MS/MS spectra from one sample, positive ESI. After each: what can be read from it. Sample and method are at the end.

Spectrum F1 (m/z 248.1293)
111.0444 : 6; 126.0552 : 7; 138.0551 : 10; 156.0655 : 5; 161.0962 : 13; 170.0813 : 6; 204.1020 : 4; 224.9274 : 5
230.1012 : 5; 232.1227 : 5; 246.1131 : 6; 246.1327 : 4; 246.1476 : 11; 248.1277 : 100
The ion is C14H18NO3+. Confidence 0.93. Elutes at 2.1 min.
Peak assignments: 111.0444 C6H7O2+; 126.0552 C6H8NO2+; 138.0551 C7H8NO2+; 156.0655 C7H10NO3+ loss of C7H8; 161.0962 C11H13O+ loss of C3H5NO2; 170.0813 C8H12NO3+ loss of C6H6; 204.1020 C12H14NO2+ loss of C2H4O; 248.1277 precursor

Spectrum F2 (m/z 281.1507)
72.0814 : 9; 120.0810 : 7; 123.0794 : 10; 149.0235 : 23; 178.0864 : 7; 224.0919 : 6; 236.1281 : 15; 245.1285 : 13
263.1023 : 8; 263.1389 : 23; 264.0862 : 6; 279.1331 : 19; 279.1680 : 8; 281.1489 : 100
The ion is C14H21N2O4+. Confidence 0.96. Elutes at 2.4 min.
Peak assignments: 72.0814 C4H10N+; 120.0810 C8H10N+; 149.0235 C8H5O3+; 178.0864 C10H12NO2+; 224.0919 C11H14NO4+ loss of C3H7N; 236.1281 C13H18NO3+ loss of CH3NO; 245.1285 C14H17N2O2+ loss of 2 H2O; 263.1389 C14H19N2O3+ loss of H2O; 281.1489 precursor

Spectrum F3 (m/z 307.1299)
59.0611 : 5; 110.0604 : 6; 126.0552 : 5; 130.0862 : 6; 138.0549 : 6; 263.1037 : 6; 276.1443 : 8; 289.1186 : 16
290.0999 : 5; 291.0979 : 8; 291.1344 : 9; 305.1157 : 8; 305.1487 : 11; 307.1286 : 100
The ion is C15H19N2O5+. Confidence 0.98. Elutes at 2.2 min.
Peak assignments: 59.0611 C2H7N2+; 110.0604 C6H8NO+; 126.0552 C6H8NO2+; 130.0862 C6H12NO2+; 138.0549 C7H8NO2+; 263.1037 C13H15N2O4+ loss of C2H4O; 289.1186 C15H17N2O4+ loss of H2O; 291.0979 C14H15N2O5+ loss of CH4; 307.1286 precursor

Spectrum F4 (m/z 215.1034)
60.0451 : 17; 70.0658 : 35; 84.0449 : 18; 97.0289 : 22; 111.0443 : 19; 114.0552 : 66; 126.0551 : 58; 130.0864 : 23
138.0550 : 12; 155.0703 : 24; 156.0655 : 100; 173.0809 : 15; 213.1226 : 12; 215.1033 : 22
The ion is C9H15N2O4+. Confidence 0.99. Elutes at 1.7 min.
Peak assignments: 60.0451 C2H6NO+; 70.0658 C4H8N+; 84.0449 C4H6NO+; 97.0289 C5H5O2+; 111.0443 C6H7O2+; 114.0552 C5H8NO2+; 126.0551 C6H8NO2+ loss of C3H7NO2; 130.0864 C6H12NO2+ loss of C3H3NO2; 138.0550 C7H8NO2+ loss of C2H7NO2; 155.0703 C8H11O3+ loss of CH4N2O; 156.0655 C7H10NO3+ loss of C2H5NO; 173.0809 C8H13O4+ loss of CH2N2; 215.1033 precursor

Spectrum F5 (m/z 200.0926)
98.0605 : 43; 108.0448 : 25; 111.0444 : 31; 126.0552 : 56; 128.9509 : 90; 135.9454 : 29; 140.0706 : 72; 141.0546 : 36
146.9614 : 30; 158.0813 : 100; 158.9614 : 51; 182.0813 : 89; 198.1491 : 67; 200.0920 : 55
The ion is C9H14NO4+. Confidence 0.98. Elutes at 2.4 min.
Peak assignments: 98.0605 C5H8NO+; 108.0448 C6H6NO+ loss of C3H8O3; 111.0444 C6H7O2+ loss of C3H7NO2; 126.0552 C6H8NO2+ loss of C3H6O2; 140.0706 C7H10NO2+ loss of C2H4O2; 141.0546 C7H9O3+ loss of C2H5NO; 158.0813 C7H12NO3+ loss of C2H2O; 182.0813 C9H12NO3+ loss of H2O; 200.0920 precursor

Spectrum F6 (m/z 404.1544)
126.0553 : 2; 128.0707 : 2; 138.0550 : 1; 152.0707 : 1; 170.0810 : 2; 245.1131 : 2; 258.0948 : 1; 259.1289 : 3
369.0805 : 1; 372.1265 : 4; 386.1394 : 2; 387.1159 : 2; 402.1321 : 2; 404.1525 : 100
Ion C15H27NNaO10+, likely [M+Na]+ of C15H27NO10; structure open. Likely class: Organooxygen compounds. Confidence 0.97. Elutes at 1.8 min.
Peak assignments: 126.0553 C6H8NO2+; 128.0707 C6H10NO2+; 138.0550 C7H8NO2+; 152.0707 C8H10NO2+; 170.0810 C8H12NO3+; 258.0948 C9H17NNaO6+; 372.1265 C14H23NNaO9+ loss of CH4O; 404.1525 precursor

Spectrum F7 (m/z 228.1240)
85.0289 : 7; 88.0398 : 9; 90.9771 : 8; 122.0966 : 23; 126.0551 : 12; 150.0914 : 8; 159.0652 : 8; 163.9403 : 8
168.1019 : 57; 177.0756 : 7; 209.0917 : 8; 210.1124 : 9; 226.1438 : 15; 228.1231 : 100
Ion C11H18NO4+, likely [M+H]+ of C11H17NO4; structure open. Likely class: Carboxylic acids and derivatives. Confidence 0.93. Elutes at 1.7 min.
Peak assignments: 85.0289 C4H5O2+; 88.0398 C3H6NO2+; 122.0966 C8H12N+; 126.0551 C6H8NO2+; 150.0914 C9H12NO+ loss of C2H6O3; 159.0652 C7H11O4+ loss of C4H7N; 168.1019 C9H14NO2+ loss of C2H4O2; 210.1124 C11H16NO3+ loss of H2O; 228.1231 precursor

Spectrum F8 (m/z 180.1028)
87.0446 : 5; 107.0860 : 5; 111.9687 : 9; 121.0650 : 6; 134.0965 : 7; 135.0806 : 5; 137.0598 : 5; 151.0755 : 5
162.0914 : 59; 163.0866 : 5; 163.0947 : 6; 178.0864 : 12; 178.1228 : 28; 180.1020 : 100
The ion is C10H14NO2+. Confidence 0.99. Elutes at 2.1 min.
Peak assignments: 87.0446 C4H7O2+ loss of C6H7N; 107.0860 C8H11+ loss of C2H3NO2; 121.0650 C8H9O+ loss of C2H5NO; 134.0965 C9H12N+ loss of CH2O2; 135.0806 C9H11O+ loss of CH3NO; 137.0598 C8H9O2+ loss of C2H5N; 151.0755 C9H11O2+ loss of CH3N; 162.0914 C10H12NO+ loss of H2O; 180.1020 precursor

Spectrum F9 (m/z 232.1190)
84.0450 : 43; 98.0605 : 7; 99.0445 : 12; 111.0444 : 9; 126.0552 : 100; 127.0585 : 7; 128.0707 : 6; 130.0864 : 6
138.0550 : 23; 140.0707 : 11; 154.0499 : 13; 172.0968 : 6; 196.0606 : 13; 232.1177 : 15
The ion is C10H18NO5+. Confidence 1.00. Elutes at 2.2 min.
Peak assignments: 84.0450 C4H6NO+; 98.0605 C5H8NO+; 99.0445 C5H7O2+; 111.0444 C6H7O2+; 126.0552 C6H8NO2+; 128.0707 C6H10NO2+; 130.0864 C6H12NO2+; 138.0550 C7H8NO2+ loss of C3H10O3; 140.0707 C7H10NO2+ loss of C3H8O3; 154.0499 C7H8NO3+ loss of C3H10O2; 172.0968 C8H14NO3+ loss of C2H4O2; 232.1177 precursor

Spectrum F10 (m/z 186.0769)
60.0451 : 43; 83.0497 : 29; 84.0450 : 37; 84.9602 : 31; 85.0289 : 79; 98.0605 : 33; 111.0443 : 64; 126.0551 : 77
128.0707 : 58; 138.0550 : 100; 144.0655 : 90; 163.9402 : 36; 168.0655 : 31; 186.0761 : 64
The ion is C8H12NO4+. Confidence 0.99. Elutes at 1.7 min.
Peak assignments: 60.0451 C2H6NO+; 83.0497 C5H7O+; 84.0450 C4H6NO+; 85.0289 C4H5O2+; 98.0605 C5H8NO+ loss of C3H4O3; 111.0443 C6H7O2+ loss of C2H5NO2; 126.0551 C6H8NO2+ loss of C2H4O2; 128.0707 C6H10NO2+ loss of C2H2O2; 138.0550 C7H8NO2+ loss of CH4O2; 144.0655 C6H10NO3+ loss of C2H2O; 168.0655 C8H10NO3+ loss of H2O; 186.0761 precursor

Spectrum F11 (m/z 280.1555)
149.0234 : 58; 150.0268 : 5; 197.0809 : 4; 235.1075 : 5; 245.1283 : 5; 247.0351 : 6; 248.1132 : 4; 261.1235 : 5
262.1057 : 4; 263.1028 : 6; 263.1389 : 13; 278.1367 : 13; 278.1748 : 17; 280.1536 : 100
The ion is C15H22NO4+. Confidence 0.91. Elutes at 2.3 min.
Peak assignments: 149.0234 C8H5O3+; 197.0809 C10H13O4+ loss of C5H9N; 280.1536 precursor

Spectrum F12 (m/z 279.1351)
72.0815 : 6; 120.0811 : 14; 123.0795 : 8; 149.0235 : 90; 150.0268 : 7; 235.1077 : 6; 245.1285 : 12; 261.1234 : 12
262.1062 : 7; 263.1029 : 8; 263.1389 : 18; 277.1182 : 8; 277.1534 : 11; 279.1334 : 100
The ion is C14H19N2O4+. Confidence 0.98. Elutes at 2.4 min.
Peak assignments: 72.0815 C4H10N+; 120.0811 C8H10N+; 149.0235 C8H5O3+; 235.1077 C12H15N2O3+ loss of C2H4O; 261.1234 C14H17N2O3+ loss of H2O; 263.1029 C13H15N2O4+ loss of CH4; 279.1334 precursor

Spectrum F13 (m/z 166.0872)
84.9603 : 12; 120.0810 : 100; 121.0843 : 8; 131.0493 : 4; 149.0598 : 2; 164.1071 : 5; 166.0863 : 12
Phenylalanine, C9H11NO2, [M+H]+, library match (level 2). SMILES c1ccccc1CC(N)C(=O)O. Class: Organic acids and derivatives / Carboxylic acids and derivatives. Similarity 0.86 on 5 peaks. Elutes at 2.2 min.
Peak assignments: 120.0810 C8H10N+ loss of CH2O2; 131.0493 C9H7O+ loss of H2O + NH3; 149.0598 C9H9O2+ loss of NH3; 166.0863 precursor

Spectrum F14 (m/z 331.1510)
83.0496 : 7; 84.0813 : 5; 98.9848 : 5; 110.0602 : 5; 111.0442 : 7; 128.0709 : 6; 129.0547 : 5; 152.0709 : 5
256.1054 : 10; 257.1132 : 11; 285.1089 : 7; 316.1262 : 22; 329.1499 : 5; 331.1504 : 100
Ion C14H23N2O7+, likely [M+H]+ of C14H22N2O7; structure open. Confidence 0.93. Elutes at 1.8 min.
Peak assignments: 83.0496 C5H7O+; 84.0813 C5H10N+; 110.0602 C6H8NO+; 111.0442 C6H7O2+; 128.0709 C6H10NO2+; 129.0547 C6H9O3+; 152.0709 C8H10NO2+; 256.1054 C11H16N2O5+•; 257.1132 C11H17N2O5+ loss of C3H6O2; 285.1089 C12H17N2O6+ loss of C2H6O; 316.1262 C13H20N2O7+•; 331.1504 precursor

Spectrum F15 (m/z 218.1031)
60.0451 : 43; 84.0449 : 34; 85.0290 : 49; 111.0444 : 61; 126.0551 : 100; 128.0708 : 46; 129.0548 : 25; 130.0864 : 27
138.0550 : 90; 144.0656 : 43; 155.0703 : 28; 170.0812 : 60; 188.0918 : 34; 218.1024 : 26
The ion is C9H16NO5+. Possibly formed in the source. Confidence 1.00. Elutes at 1.6 min.
Peak assignments: 60.0451 C2H6NO+; 84.0449 C4H6NO+; 85.0290 C4H5O2+; 111.0444 C6H7O2+; 126.0551 C6H8NO2+ loss of C3H8O3; 128.0708 C6H10NO2+ loss of C3H6O3; 129.0548 C6H9O3+ loss of C3H7NO2; 130.0864 C6H12NO2+ loss of C3H4O3; 138.0550 C7H8NO2+ loss of C2H8O3; 144.0656 C6H10NO3+ loss of C3H6O2; 155.0703 C8H11O3+ loss of CH5NO2; 170.0812 C8H12NO3+ loss of CH4O2; 188.0918 C8H14NO4+ loss of CH2O; 218.1024 precursor

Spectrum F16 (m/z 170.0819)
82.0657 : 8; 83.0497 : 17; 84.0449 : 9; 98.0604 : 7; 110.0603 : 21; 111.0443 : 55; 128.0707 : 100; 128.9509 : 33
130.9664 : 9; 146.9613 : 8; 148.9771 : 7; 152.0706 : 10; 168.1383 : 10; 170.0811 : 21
The ion is C8H12NO3+. Confidence 1.00. Elutes at 2.2 min.
Peak assignments: 82.0657 C5H8N+ loss of C3H4O3; 83.0497 C5H7O+ loss of C3H5NO2; 84.0449 C4H6NO+ loss of C4H6O2; 98.0604 C5H8NO+ loss of C3H4O2; 110.0603 C6H8NO+ loss of C2H4O2; 111.0443 C6H7O2+ loss of C2H5NO; 128.0707 C6H10NO2+ loss of C2H2O; 152.0706 C8H10NO2+ loss of H2O; 170.0811 precursor

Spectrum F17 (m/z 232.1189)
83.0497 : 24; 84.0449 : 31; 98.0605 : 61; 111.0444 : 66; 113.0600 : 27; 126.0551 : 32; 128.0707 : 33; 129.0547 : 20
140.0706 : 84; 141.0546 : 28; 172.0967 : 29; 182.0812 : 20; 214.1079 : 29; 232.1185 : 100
The ion is C10H18NO5+. Confidence 1.00. Elutes at 1.8 min.
Peak assignments: 83.0497 C5H7O+; 84.0449 C4H6NO+; 98.0605 C5H8NO+; 111.0444 C6H7O2+; 113.0600 C6H9O2+; 126.0551 C6H8NO2+; 128.0707 C6H10NO2+; 129.0547 C6H9O3+; 140.0706 C7H10NO2+ loss of C3H8O3; 141.0546 C7H9O3+ loss of C3H9NO2; 172.0967 C8H14NO3+ loss of C2H4O2; 182.0812 C9H12NO3+ loss of CH6O2; 214.1079 C10H16NO4+ loss of H2O; 232.1185 precursor

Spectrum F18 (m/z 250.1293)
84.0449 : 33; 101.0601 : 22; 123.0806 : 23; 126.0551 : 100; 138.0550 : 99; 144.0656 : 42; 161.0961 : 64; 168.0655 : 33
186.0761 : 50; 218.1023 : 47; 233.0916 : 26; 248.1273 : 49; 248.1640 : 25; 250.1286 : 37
Ion C10H20NO6+, likely [M+H]+ of C10H19NO6; structure open. Likely class: Organooxygen compounds. Confidence 0.90. Elutes at 1.6 min.
Possible structures for C10H19NO6 [M+H]+ (probability): COC1OC(CO)C(O)C(OC)C1NC(C)=O (0.19); CCC(=O)NC1C(OC)OC(CO)C(O)C1O (0.05); COC1OC(CO)C(OC)C(O)C1NC(C)=O (0.03); CCOC1OC(CO)C(O)C(O)C1NC(C)=O (0.03); other (0.70)
Peak assignments: 84.0449 C4H6NO+; 101.0601 C5H9O2+; 123.0806 C8H11O+; 126.0551 C6H8NO2+; 138.0550 C7H8NO2+; 144.0656 C6H10NO3+; 168.0655 C8H10NO3+ loss of C2H10O3; 186.0761 C8H12NO4+ loss of C2H8O2; 218.1023 C9H16NO5+ loss of CH4O; 250.1286 precursor

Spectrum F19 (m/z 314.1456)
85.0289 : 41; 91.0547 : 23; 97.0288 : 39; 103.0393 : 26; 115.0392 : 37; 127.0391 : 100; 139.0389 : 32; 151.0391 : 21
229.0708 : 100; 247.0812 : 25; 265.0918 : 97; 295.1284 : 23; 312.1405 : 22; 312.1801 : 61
The ion is C11H24NO9+. Likely class: Organooxygen compounds. Confidence 0.99. Elutes at 1.8 min.
Peak assignments: 85.0289 C4H5O2+; 91.0547 C7H7+; 97.0288 C5H5O2+; 103.0393 C4H7O3+; 115.0392 C5H7O3+; 127.0391 C6H7O3+; 139.0389 C7H7O3+; 151.0391 C8H7O3+; 229.0708 C10H13O6+ loss of CH11NO3; 247.0812 C10H15O7+ loss of CH9NO2; 265.0918 C10H17O8+ loss of CH7NO

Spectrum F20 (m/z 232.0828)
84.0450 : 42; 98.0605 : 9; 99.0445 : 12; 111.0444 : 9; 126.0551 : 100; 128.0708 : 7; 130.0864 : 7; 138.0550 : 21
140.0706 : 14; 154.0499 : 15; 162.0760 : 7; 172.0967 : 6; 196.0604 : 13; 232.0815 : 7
The ion is C9H14NO6+. Confidence 1.00. Elutes at 2.2 min.
Peak assignments: 84.0450 C4H6NO+; 98.0605 C5H8NO+; 99.0445 C5H7O2+; 111.0444 C6H7O2+; 126.0551 C6H8NO2+; 128.0708 C6H10NO2+; 130.0864 C6H12NO2+; 138.0550 C7H8NO2+ loss of C2H6O4; 140.0706 C7H10NO2+ loss of C2H4O4; 154.0499 C7H8NO3+ loss of C2H6O3; 162.0760 C6H12NO4+ loss of C3H2O2; 196.0604 C9H10NO4+ loss of 2 H2O; 232.0815 precursor

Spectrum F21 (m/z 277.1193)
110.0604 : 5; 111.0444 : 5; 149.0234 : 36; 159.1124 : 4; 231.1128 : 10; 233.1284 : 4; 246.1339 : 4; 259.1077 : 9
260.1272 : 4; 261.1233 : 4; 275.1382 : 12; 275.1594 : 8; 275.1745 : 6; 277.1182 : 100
The ion is C14H17N2O4+. Confidence 0.99. Elutes at 2.3 min.
Peak assignments: 110.0604 C6H8NO+; 111.0444 C6H7O2+; 149.0234 C8H5O3+; 231.1128 C13H15N2O2+ loss of CH2O2; 233.1284 C13H17N2O2+ loss of CO2; 259.1077 C14H15N2O3+ loss of H2O; 277.1182 precursor

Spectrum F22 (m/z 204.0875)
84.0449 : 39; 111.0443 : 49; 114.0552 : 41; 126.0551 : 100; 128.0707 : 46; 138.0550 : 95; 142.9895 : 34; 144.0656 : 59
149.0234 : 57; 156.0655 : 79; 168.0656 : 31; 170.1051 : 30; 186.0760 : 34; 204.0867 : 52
The ion is C8H14NO5+. Confidence 1.00. Elutes at 1.8 min.
Possible structures (probability): N-acetylglucosamine, CC(=O)NC1C(O)OC(CO)C(O)C1O as [M+H-H2O]+ (0.15); CC1=NC2C(O1)OC(CO)C(O)C2O as [M+H]+ (0.06); CC(=O)NC1C2OCC(O2)C(O)C1O as [M+H]+ (0.04); CC(=O)NC1=CC(O)C(CO)OC1O as [M+H]+ (0.04); other (0.71)
Peak assignments: 84.0449 C4H6NO+; 111.0443 C6H7O2+ loss of C2H7NO3; 114.0552 C5H8NO2+ loss of C3H6O3; 126.0551 C6H8NO2+ loss of C2H6O3; 128.0707 C6H10NO2+ loss of C2H4O3; 138.0550 C7H8NO2+ loss of CH6O3; 144.0656 C6H10NO3+ loss of C2H4O2; 156.0655 C7H10NO3+ loss of CH4O2; 168.0656 C8H10NO3+ loss of 2 H2O; 186.0760 C8H12NO4+ loss of H2O; 204.0867 precursor

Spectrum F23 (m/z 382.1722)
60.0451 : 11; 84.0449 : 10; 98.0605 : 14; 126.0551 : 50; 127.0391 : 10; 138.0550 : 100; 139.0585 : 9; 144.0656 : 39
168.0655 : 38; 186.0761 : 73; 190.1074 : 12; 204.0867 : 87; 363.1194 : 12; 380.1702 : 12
Ion C15H28NO10+, likely [M+H]+ of C15H27NO10; structure open. Likely class: Organooxygen compounds. Confidence 0.96. Elutes at 1.8 min.
Peak assignments: 60.0451 C2H6NO+; 84.0449 C4H6NO+; 98.0605 C5H8NO+; 126.0551 C6H8NO2+; 127.0391 C6H7O3+; 138.0550 C7H8NO2+; 144.0656 C6H10NO3+; 168.0655 C8H10NO3+; 186.0761 C8H12NO4+; 190.1074 C8H16NO4+; 204.0867 C8H14NO5+

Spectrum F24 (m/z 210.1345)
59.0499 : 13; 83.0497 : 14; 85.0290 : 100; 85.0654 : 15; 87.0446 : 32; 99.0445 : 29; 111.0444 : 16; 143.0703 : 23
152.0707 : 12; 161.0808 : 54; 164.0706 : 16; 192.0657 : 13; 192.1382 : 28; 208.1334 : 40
Ion C8H20NO5+, likely [M+NH4]+ of C8H16O5; structure open. Likely class: Organooxygen compounds. Confidence 0.97. Elutes at 1.9 min.
Peak assignments: 59.0499 C3H7O+; 83.0497 C5H7O+; 85.0290 C4H5O2+; 85.0654 C5H9O+; 87.0446 C4H7O2+; 99.0445 C5H7O2+; 111.0444 C6H7O2+ loss of C2H13NO3; 143.0703 C7H11O3+ loss of CH9NO2; 161.0808 C7H13O4+ loss of CH7NO

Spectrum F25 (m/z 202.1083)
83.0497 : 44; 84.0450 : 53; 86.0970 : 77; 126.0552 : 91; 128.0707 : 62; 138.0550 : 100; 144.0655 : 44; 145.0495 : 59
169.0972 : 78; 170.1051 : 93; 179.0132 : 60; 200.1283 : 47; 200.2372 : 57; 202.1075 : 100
The ion is C9H16NO4+. Confidence 0.99. Elutes at 1.9 min.
Peak assignments: 83.0497 C5H7O+; 84.0450 C4H6NO+; 86.0970 C5H12N+; 126.0552 C6H8NO2+ loss of C3H8O2; 128.0707 C6H10NO2+ loss of C3H6O2; 138.0550 C7H8NO2+ loss of C2H8O2; 144.0655 C6H10NO3+ loss of C3H6O; 145.0495 C6H9O4+ loss of C3H7N; 202.1075 precursor

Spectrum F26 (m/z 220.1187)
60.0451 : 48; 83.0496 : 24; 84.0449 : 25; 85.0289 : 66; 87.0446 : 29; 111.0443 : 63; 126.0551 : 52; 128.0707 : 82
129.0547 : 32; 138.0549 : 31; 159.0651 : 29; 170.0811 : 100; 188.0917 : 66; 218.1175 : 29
Ion C9H18NO5+, likely [M+H]+ of C9H17NO5; structure open. Likely class: Organooxygen compounds. Confidence 0.96. Elutes at 1.6 min.
Peak assignments: 60.0451 C2H6NO+; 83.0496 C5H7O+; 84.0449 C4H6NO+; 85.0289 C4H5O2+; 87.0446 C4H7O2+; 111.0443 C6H7O2+; 126.0551 C6H8NO2+ loss of C3H10O3; 128.0707 C6H10NO2+ loss of C3H8O3; 129.0547 C6H9O3+ loss of C3H9NO2; 138.0549 C7H8NO2+ loss of C2H10O3; 159.0651 C7H11O4+ loss of C2H7NO; 170.0811 C8H12NO3+ loss of CH6O2; 188.0917 C8H14NO4+ loss of CH4O

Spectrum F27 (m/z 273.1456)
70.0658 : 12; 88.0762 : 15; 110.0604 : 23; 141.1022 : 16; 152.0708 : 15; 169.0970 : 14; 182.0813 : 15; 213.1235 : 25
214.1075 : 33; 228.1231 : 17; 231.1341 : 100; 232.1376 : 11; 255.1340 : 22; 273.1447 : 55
The ion is C12H21N2O5+. Confidence 0.99. Elutes at 2.3 min.
Peak assignments: 70.0658 C4H8N+; 88.0762 C4H10NO+; 110.0604 C6H8NO+; 141.1022 C7H13N2O+; 152.0708 C8H10NO2+; 169.0970 C8H13N2O2+; 182.0813 C9H12NO3+ loss of C3H9NO2; 213.1235 C10H17N2O3+ loss of C2H4O2; 214.1075 C10H16NO4+ loss of C2H5NO; 228.1231 C11H18NO4+ loss of CH3NO; 231.1341 C10H19N2O4+ loss of C2H2O; 255.1340 C12H19N2O4+ loss of H2O; 273.1447 precursor

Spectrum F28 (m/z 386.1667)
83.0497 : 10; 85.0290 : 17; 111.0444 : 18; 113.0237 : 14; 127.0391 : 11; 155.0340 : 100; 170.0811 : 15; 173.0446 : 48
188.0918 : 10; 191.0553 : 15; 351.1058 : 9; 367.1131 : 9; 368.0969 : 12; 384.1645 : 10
Ion C14H28NO11+, likely [M+NH4]+ of C14H24O11; structure open. Likely class: Organooxygen compounds. Confidence 0.95. Elutes at 2.3 min.
Peak assignments: 83.0497 C5H7O+; 85.0290 C4H5O2+; 111.0444 C6H7O2+; 113.0237 C5H5O3+; 127.0391 C6H7O3+; 155.0340 C7H7O4+; 170.0811 C8H12NO3+; 173.0446 C7H9O5+; 188.0918 C8H14NO4+; 191.0553 C7H11O6+

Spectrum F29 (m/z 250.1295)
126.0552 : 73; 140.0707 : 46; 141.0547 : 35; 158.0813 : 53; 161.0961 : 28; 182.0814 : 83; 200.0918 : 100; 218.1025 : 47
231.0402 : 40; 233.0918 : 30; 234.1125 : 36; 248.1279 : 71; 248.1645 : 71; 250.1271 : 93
Ion C10H20NO6+, likely [M+H]+ of C10H19NO6; structure open. Likely class: Organooxygen compounds. Confidence 0.93. Elutes at 2.4 min.
Peak assignments: 126.0552 C6H8NO2+; 140.0707 C7H10NO2+; 141.0547 C7H9O3+; 158.0813 C7H12NO3+ loss of C3H8O3; 182.0814 C9H12NO3+ loss of CH8O3; 200.0918 C9H14NO4+ loss of CH6O2; 218.1025 C9H16NO5+ loss of CH4O; 250.1271 precursor

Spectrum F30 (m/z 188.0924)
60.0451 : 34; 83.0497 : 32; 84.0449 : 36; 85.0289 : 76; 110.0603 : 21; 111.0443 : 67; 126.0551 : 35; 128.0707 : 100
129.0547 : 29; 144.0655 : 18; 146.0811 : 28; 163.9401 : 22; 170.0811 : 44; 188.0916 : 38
The ion is C8H14NO4+. Possibly formed in the source. Confidence 1.00. Co-elutes with F26, which gives this ion as a fragment: possibly formed in the source. Elutes at 1.6 min.
Peak assignments: 60.0451 C2H6NO+; 83.0497 C5H7O+; 84.0449 C4H6NO+; 85.0289 C4H5O2+; 110.0603 C6H8NO+ loss of C2H6O3; 111.0443 C6H7O2+ loss of C2H7NO2; 126.0551 C6H8NO2+ loss of C2H6O2; 128.0707 C6H10NO2+ loss of C2H4O2; 129.0547 C6H9O3+ loss of C2H5NO; 144.0655 C6H10NO3+ loss of C2H4O; 146.0811 C6H12NO3+ loss of C2H2O; 170.0811 C8H12NO3+ loss of H2O; 188.0916 precursor

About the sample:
Listed for the study as a whole: Synechococcus, environmental samples
Mass spectrometer: Q Exactive HF-X
Preparation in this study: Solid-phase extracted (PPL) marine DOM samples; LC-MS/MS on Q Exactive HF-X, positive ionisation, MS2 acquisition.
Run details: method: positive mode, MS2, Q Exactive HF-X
Study: DOM Interlab-LCMS 2021 - lab 18
